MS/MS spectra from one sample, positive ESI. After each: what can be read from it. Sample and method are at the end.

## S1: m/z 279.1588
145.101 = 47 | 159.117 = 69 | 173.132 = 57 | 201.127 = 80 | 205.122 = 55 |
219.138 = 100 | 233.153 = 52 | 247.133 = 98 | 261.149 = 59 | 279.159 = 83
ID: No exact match. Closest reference: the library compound, CC(C(=O)O)=C1CCC2(C)CCC(=O)C(C)C2C1=O ([M+H]+ 265.1434), shifted by +14.0157 (+CH2). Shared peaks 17, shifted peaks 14. Ion C16H23O4+, neutral C16H22O4. The formula is firmer than the structure. tR 9.0 min.
Peaks:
m/z 173.132 C13H17+
m/z 201.127 C14H17O+ loss of C2H6O3
m/z 205.122 C13H17O2+ loss of C3H6O2
m/z 219.138 C14H19O2+ loss of C2H4O2
m/z 233.153 C15H21O2+ loss of CH2O2
m/z 247.133 C15H19O3+ loss of CH4O
m/z 261.149 C16H21O3+ loss of H2O
m/z 279.159 C16H23O4+ precursor

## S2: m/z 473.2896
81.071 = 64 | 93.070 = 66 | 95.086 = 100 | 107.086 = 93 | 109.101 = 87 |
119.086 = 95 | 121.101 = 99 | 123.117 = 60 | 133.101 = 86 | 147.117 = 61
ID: Composition C28H41O6+; not identified further. This ion alone may not settle the call. (p = 0.96). tR 10.3 min.
Peaks:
m/z 81.071 C6H9+
m/z 93.070 C7H9+
m/z 95.086 C7H11+
m/z 107.086 C8H11+
m/z 109.101 C8H13+
m/z 119.086 C9H11+
m/z 123.117 C9H15+
m/z 147.117 C11H15+

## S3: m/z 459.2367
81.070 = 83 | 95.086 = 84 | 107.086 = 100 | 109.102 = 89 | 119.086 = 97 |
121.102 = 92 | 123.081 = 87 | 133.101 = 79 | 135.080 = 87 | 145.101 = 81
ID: Composition C26H35O7+; not identified further. (p = 1.00). tR 8.7 min.
Peaks:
m/z 81.070 C6H9+
m/z 95.086 C7H11+
m/z 107.086 C8H11+
m/z 109.102 C8H13+
m/z 119.086 C9H11+

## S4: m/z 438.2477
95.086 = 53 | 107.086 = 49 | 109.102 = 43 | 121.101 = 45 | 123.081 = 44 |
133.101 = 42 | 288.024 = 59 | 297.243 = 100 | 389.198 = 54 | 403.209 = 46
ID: Ion C23H36NO7+, likely [M+NH4]+ of C23H32O7; structure open. (p = 0.97). tR 9.4 min.
Peaks:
m/z 95.086 C7H11+
m/z 107.086 C8H11+
m/z 109.102 C8H13+
m/z 297.243 C18H33O3+

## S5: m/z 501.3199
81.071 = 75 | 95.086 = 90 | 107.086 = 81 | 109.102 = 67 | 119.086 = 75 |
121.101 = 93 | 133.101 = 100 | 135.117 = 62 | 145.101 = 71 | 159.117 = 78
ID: Composition C30H45O6+; not identified further. (p = 0.99). tR 10.5 min.
Peaks:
m/z 81.071 C6H9+
m/z 95.086 C7H11+
m/z 107.086 C8H11+
m/z 109.102 C8H13+
m/z 119.086 C9H11+
m/z 135.117 C10H15+

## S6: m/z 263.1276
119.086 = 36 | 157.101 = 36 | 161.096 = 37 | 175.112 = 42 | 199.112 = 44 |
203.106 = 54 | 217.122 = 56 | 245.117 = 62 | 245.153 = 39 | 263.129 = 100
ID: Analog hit: Terrecyclic Acid | C=C1C(=O)CC2C3CCC(C(=O)O)C12CC3(C)C | [M+H]+ | delta +13.9793 | +O -H2. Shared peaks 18, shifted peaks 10. Ion C15H19O4+, neutral C15H18O4. Treat the relationship as a lead only. tR 14.4 min.
Peaks:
m/z 119.086 C9H11+
m/z 157.101 C12H13+
m/z 175.112 C12H15O+ loss of C3H4O3
m/z 199.112 C14H15O+ loss of CH2O2 + H2O
m/z 203.106 C13H15O2+ loss of C2H4O2
m/z 217.122 C14H17O2+ loss of CH2O2
m/z 245.117 C15H17O3+ loss of H2O
m/z 263.129 C15H19O4+ precursor

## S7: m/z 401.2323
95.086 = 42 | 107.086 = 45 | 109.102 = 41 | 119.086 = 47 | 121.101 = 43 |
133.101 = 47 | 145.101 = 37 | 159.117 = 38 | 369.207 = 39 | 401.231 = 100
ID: Composition C24H33O5+; not identified further. (p = 1.00). tR 10.1 min.
Peaks:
m/z 95.086 C7H11+
m/z 107.086 C8H11+
m/z 109.102 C8H13+
m/z 119.086 C9H11+
m/z 369.207 C23H29O4+ loss of CH4O
m/z 401.231 C24H33O5+ precursor

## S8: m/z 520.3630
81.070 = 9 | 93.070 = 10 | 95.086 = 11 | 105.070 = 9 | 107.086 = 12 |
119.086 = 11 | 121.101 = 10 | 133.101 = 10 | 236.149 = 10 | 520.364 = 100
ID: Level 3: LDGTS 20:5 | C30H49NO6 | [M+H]+. tR 10.1 min.
Peaks:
m/z 81.070 C6H9+
m/z 93.070 C7H9+
m/z 95.086 C7H11+
m/z 105.070 C8H9+
m/z 107.086 C8H11+
m/z 119.086 C9H11+
m/z 236.149 C10H22NO5+
m/z 520.364 C30H50NO6+ precursor

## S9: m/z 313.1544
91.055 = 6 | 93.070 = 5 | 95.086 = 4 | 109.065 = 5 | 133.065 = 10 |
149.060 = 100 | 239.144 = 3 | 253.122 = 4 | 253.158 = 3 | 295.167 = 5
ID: Ion C18H21N2O3+, likely [M+H]+ of C18H20N2O3; structure open. Likely class: Benzene and substituted derivatives. (p = 0.94). tR 9.9 min.
Peaks:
m/z 91.055 C7H7+
m/z 93.070 C7H9+
m/z 109.065 C7H9O+
m/z 133.065 C9H9O+
m/z 149.060 C9H9O2+
m/z 253.122 C17H17O2+ loss of CH4N2O

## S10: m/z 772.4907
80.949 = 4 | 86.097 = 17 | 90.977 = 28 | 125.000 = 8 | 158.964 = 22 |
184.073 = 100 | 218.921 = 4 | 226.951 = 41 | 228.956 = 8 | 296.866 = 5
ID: Lipid: PC 36:9 (C44H70NO8P, [M+H]+). Sum composition; the individual chains are not resolved. tR 13.1 min.
Peaks:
m/z 86.097 C5H12N+
m/z 125.000 C2H6O4P+
m/z 184.073 C5H15NO4P+

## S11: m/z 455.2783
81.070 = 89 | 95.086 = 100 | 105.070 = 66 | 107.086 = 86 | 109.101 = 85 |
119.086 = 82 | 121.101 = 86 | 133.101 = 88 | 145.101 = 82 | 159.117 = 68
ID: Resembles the [M+H]+ spectrum of 5-[5-(acetyloxymethyl)-1,2,4a-trimethyl-7-oxo-3,4,8,8a-tetrahydro-2H-naphthalen-1-yl]-3-methylpentanoic acid (CC(=O)OCC1=CC(=O)CC2C1(C)CCC(C)C2(C)CCC(C)CC(=O)O, m/z 379.2479); the precursor differs by +C6H4. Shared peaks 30, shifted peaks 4. Formula C28H38O5, [M+H]+. The link is tentative. tR 10.4 min.
Peaks:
m/z 81.070 C6H9+
m/z 95.086 C7H11+
m/z 105.070 C8H9+
m/z 107.086 C8H11+
m/z 109.101 C8H13+
m/z 119.086 C9H11+

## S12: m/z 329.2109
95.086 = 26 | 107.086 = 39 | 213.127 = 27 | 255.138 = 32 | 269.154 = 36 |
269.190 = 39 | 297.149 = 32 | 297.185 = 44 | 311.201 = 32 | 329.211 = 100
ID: Composition C21H29O3+; not identified further. (p = 1.00). tR 10.4 min.
Peaks:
m/z 95.086 C7H11+
m/z 107.086 C8H11+
m/z 213.127 C15H17O+
m/z 255.138 C17H19O2+ loss of C4H10O
m/z 269.154 C18H21O2+ loss of C3H8O
m/z 269.190 C19H25O+ loss of C2H4O2
m/z 297.185 C20H25O2+ loss of CH4O
m/z 311.201 C21H27O2+ loss of H2O
m/z 329.211 C21H29O3+ precursor

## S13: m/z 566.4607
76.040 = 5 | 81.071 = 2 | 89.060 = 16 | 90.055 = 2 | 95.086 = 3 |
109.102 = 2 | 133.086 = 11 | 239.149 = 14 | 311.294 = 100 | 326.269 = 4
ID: Ion C30H64NO8+, likely [M+NH4]+ of C30H60O8; structure open. Likely class: Fatty Acyls. (p = 0.98). tR 11.9 min.
Peaks:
m/z 239.149 C10H23O6+
m/z 311.294 C20H39O2+
Structure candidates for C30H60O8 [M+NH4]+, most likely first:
CCCCCCCCCCCCCCCCCC(=O)OCCOCCOCCOCCOCCOCCO, p=0.26
CCCCCCCCCCCCCCCCC(CCOCCOCCOCCOCCOCCO)C(=O)O, p=0.05
other, p=0.69

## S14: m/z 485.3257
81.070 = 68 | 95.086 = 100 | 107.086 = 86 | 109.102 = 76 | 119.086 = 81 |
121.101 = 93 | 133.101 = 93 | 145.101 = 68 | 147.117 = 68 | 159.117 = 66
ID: Composition C30H45O5+; not identified further. Likely class: Prenol lipids. (p = 1.00). tR 10.8 min.
Peaks:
m/z 81.070 C6H9+
m/z 95.086 C7H11+
m/z 107.086 C8H11+
m/z 109.102 C8H13+
m/z 119.086 C9H11+
m/z 147.117 C11H15+

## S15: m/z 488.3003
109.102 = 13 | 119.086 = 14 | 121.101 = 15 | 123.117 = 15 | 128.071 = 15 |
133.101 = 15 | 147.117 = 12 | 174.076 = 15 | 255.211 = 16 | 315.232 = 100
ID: Composition C28H42NO6+; not identified further. (p = 0.94). tR 10.7 min.
Peaks:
m/z 109.102 C8H13+
m/z 119.086 C9H11+
m/z 123.117 C9H15+
m/z 128.071 C6H10NO2+
m/z 147.117 C11H15+
m/z 174.076 C7H12NO4+
m/z 255.211 C19H27+
m/z 315.232 C21H31O2+

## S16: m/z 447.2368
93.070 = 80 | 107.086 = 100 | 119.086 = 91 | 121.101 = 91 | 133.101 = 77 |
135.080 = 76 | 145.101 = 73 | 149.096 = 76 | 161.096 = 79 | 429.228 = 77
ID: Composition C25H35O7+; not identified further. (p = 1.00). tR 8.8 min.
Peaks:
m/z 93.070 C7H9+
m/z 107.086 C8H11+
m/z 119.086 C9H11+
m/z 429.228 C25H33O6+ loss of H2O

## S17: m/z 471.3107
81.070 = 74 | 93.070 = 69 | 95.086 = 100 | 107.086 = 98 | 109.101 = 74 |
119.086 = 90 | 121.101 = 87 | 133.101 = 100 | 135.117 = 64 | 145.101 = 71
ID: Ion formula probably C29H43O5+. (p = 0.50). tR 10.8 min.
Peaks:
m/z 81.070 C6H9+
m/z 93.070 C7H9+
m/z 95.086 C7H11+
m/z 107.086 C8H11+
m/z 109.101 C8H13+
m/z 119.086 C9H11+
m/z 135.117 C10H15+

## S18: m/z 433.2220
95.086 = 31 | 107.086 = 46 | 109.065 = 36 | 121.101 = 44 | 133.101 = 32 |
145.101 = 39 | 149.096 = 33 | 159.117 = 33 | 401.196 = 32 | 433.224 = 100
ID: Composition C24H33O7+; not identified further. (p = 1.00). tR 9.3 min.
Peaks:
m/z 95.086 C7H11+
m/z 107.086 C8H11+
m/z 109.065 C7H9O+
m/z 401.196 C23H29O6+ loss of CH4O
m/z 433.224 C24H33O7+ precursor

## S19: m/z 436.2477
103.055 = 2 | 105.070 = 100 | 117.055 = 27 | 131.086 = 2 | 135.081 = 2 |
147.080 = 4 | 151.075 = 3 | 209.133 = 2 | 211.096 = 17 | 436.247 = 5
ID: Composition C27H34NO4+; not identified further. Likely class: Benzene and substituted derivatives. (p = 0.96). tR 10.7 min.
Peaks:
m/z 105.070 C8H9+
m/z 117.055 C5H9O3+
m/z 147.080 C10H11O+
m/z 211.096 C11H15O4+
m/z 436.247 C27H34NO4+ precursor

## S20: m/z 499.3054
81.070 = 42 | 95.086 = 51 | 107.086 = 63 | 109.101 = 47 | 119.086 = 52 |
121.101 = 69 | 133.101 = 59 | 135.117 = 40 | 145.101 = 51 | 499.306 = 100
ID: Composition C30H43O6+; not identified further. (p = 1.00). tR 10.8 min.
Peaks:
m/z 81.070 C6H9+
m/z 95.086 C7H11+
m/z 107.086 C8H11+
m/z 109.101 C8H13+
m/z 119.086 C9H11+
m/z 135.117 C10H15+
m/z 499.306 C30H43O6+ precursor

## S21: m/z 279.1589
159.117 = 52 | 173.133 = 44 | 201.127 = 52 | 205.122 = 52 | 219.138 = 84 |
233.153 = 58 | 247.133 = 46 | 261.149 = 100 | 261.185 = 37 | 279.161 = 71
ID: Level 3: related to the [M+H]+ ion of Eremofortin B, CC(C)=C1CC2(C)C(=CC1=O)C1OC1C(O)C2C, with +CH2O (+30.0106 Da). 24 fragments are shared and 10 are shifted. So [M+H]+ of C16H22O4. The scaffold is a hypothesis. tR 9.8 min.
Peaks:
m/z 173.133 C13H17+
m/z 201.127 C14H17O+ loss of C2H6O3
m/z 205.122 C13H17O2+ loss of C3H6O2
m/z 219.138 C14H19O2+ loss of C2H4O2
m/z 233.153 C15H21O2+ loss of CH2O2
m/z 261.149 C16H21O3+ loss of H2O
m/z 279.161 C16H23O4+ precursor

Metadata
Source given for the study: environmental samples
MS platform: Q Exactive
Preparation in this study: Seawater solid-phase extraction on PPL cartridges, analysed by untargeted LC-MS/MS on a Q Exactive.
Material: coastal sea water DOM
Extract: PPL solid-phase extraction
Dataset: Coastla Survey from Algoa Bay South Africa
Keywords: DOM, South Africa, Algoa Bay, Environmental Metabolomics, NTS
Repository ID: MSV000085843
